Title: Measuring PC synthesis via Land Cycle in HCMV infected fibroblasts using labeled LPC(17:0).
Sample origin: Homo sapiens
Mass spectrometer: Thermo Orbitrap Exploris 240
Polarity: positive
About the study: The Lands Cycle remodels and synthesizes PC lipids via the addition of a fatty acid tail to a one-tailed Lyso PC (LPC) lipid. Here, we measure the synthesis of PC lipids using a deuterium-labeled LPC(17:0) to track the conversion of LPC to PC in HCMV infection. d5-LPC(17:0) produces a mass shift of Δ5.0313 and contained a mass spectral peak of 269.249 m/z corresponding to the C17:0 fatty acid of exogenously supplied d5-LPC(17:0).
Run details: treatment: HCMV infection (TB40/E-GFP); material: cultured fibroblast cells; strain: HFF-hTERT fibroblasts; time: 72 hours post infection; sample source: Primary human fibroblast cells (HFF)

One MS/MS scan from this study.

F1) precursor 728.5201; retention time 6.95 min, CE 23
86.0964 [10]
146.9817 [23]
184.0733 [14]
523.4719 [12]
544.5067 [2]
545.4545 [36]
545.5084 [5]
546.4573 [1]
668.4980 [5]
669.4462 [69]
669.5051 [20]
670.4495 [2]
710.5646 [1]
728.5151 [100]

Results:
F1 (728.5201): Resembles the [M+Na]+ spectrum of PC 34:1 (m/z 782.5670); the precursor differs by -C4H6. Likely C38H76NO8P, observed as [M+Na]+. The scaffold is a hypothesis.
Peak assignments: 86.0964 C5H12N+; 146.9817 C2H5NaO4P+; 523.4719 C33H63O4+; 545.4545 C33H62NaO4+; 669.4462 C35H67NaO8P+ (loss of C3H9N); 728.5151 precursor
